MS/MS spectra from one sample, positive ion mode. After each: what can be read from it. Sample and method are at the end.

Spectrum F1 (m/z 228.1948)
strong (>30%): 175.148 [C13H19+] 228.197 [precursor]
medium (5-30%): 55.056 67.057 81.072 83.087 [C6H11+] 95.087 [C7H11+] 109.101 [C8H13+] 119.086 [C9H11+] 123.116 [C9H15+] 127.086 133.101 [C10H13+] 151.148 [C11H19+] 193.158 [C13H21O+] 211.172
weak (<5%): 69.073 79.054 [C6H7+] 85.063 91.057 93.068 97.068 97.102 [C7H13+] 105.074 109.063 111.082 121.102 [C9H13+] 123.080 [C8H11O+] 135.117 [C10H15+] 137.097 147.115 149.057 149.133 [C11H17+] 151.114 192.140 211.090 211.130
Best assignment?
Ion formula C13H26NO2+; adduct and structure open. Likely class: Fatty Acyls. (p = 1.00). Retention time: 0.5 min.

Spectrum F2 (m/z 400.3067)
strong (>30%): 88.113 133.065 [C9H9O+] 233.115 249.111 271.153 [C14H23O5+] 383.184 383.278 [C22H39O5+] 400.307 [precursor]
medium (5-30%): 83.051 89.061 100.112 119.086 [C9H11+] 120.090 135.076 143.012 151.079 165.092 [C10H13O2+] 187.110 199.069 200.071 209.110 231.100 265.132 266.146 299.163 300.161 318.114 339.980
weak (<5%): 57.075 77.040 101.020 107.084 121.062 199.104 279.981 303.284
Annotation?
Ion formula C22H42NO5+; adduct and structure open. (p = 0.99). Retention time: 1.2 min.

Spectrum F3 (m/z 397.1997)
strong (>30%): 119.086 [C9H11+] 397.202 [precursor]
medium (5-30%): 263.129 [C15H19O4+]
weak (<5%): 83.049 91.054 103.049 105.068 111.037 117.069 117.075 119.140 129.055 133.066 [C9H9O+] 133.102 135.079 141.076 145.100 156.092 157.094 157.106 159.123 171.113 181.099 183.121 187.111 199.112 241.166 277.098 291.132 317.246 337.169 351.189
What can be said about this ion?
Ion formula C24H29O5+; adduct and structure open. (p = 0.96). Retention time: 0.7 min.
Structure candidates for C24H30O6 [M+H-H2O]+, most likely first: Dimethyldibenzylidene sorbitol, Cc1ccc(C2OC3COC(c4ccc(C)c(C)c4)OC3C(C(O)CO)O2)cc1C: 0.21 | Cc1ccc(C)c(C2OC3COC(c4cc(C)ccc4C)OC3C(C(O)CO)O2)c1: 0.07 | none of these: 0.72

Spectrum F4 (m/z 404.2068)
strong (>30%): 105.070 [C8H9+] 121.065 [C8H9O+] 387.181 [C22H27O6+] 404.208 [precursor]
medium (5-30%): 93.070 [C7H9+] 129.054 [C6H9O3+] 147.065 [C6H11O4+] 267.123 [C14H19O5+] 281.102 [C14H17O6+] 369.169 [C22H25O5+]
weak (<5%): 69.035 77.040 83.050 85.030 91.055 111.044 119.050 127.040 263.094 265.109
Identity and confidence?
Likely formula C22H26O6 ([M+NH4]+, ion C22H30NO6+). (p = 0.99). Retention time: 0.5 min.
Structure candidates for C22H26O6 [M+NH4]+, most likely first: Cc1ccc(C2OC3COC(c4ccc(C)cc4)OC3C(C(O)CO)O2)cc1: 0.47 | Cc1cccc(C2OC3COC(c4cccc(C)c4)OC3C(C(O)CO)O2)c1: 0.06 | Cc1ccccc1C1OC2COC(c3ccccc3C)OC2C(C(O)CO)O1: 0.05 | Cc1ccc(C2OCC(C3OC(c4ccc(C)cc4)OC3C(O)CO)O2)cc1: 0.04 | none of these: 0.38

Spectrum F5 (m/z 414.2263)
strong (>30%): 119.086 [C9H11+] 263.127 [C15H19O4+] 397.201 [C24H29O5+] 414.230 [precursor]
medium (5-30%): 107.086 [C8H11+] 133.064 [C9H9O+] 135.080 [C9H11O+] 247.132 [C15H19O3+]
weak (<5%): 83.051 88.114 91.055 111.044 117.068 129.054 [C6H9O3+] 133.102 134.068 157.102 159.117 [C12H15+] 171.115 173.096 177.093 187.113 199.109 207.100 217.121 261.114 280.127 313.120 369.181 396.197
Identity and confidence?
Ion formula C24H32NO5+; adduct and structure open. (p = 0.99). Retention time: 0.8 min.

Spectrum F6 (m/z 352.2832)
strong (>30%): 299.237 [C21H31O+] 317.248 [C21H33O2+] 352.286 [precursor]
medium (5-30%): 159.115 281.225 [C21H29+]
weak (<5%): 85.066 121.101 131.085 133.103 135.116 145.102 [C11H13+] 147.118 [C11H15+] 149.133 [C11H17+] 151.111 [C10H15O+] 157.102 161.132 171.119 173.133 [C13H17+] 179.144 185.131 187.150 [C14H19+] 189.128 [C13H17O+] 191.144 199.151 211.147 213.163 215.179 225.164 229.194 239.178 241.195 [C18H25+] 243.175 255.211 [C19H27+] 259.206 273.222 [C19H29O+] 298.288
Best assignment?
Ion formula C21H38NO3+; adduct and structure open. Likely class: Steroids and steroid derivatives. (p = 1.00). Retention time: 0.8 min.

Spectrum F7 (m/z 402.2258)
strong (>30%): 133.065 [C9H9O+] 251.128 [C14H19O4+]
medium (5-30%): 385.202 [C23H29O5+] 402.226 [precursor]
weak (<5%): 105.070 171.117 189.127 235.136 339.195 367.196
What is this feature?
Ion formula probably C23H32NO5+. (p = 0.67). Retention time: 0.9 min.

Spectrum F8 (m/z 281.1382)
strong (>30%): 107.087 [C8H11+] 135.081 [C9H11O+] 281.139 [precursor]
medium (5-30%): 69.036 85.030 91.055 [C7H7+] 105.071 [C8H9+] 111.044 [C6H7O2+] 119.086 [C9H11+] 129.055 [C6H9O3+] 133.065 [C9H9O+] 147.068 263.129 [C15H19O4+]
weak (<5%): 55.058 57.037 61.030 65.038 71.051 73.029 83.051 91.041 98.977 99.047 100.976 159.030 161.002 161.035 198.114 221.096 263.230
Identity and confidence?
Ion formula C15H21O5+; adduct and structure open. (p = 0.99). Retention time: 0.6 min.

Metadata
Sample origin: Rattus norvegicus
Sample: material: plasma; strain: high capacity runner (HCR); treatment: untrained control; method: RP LC-QTOF; time: 126 week of age; sex: Male
Study: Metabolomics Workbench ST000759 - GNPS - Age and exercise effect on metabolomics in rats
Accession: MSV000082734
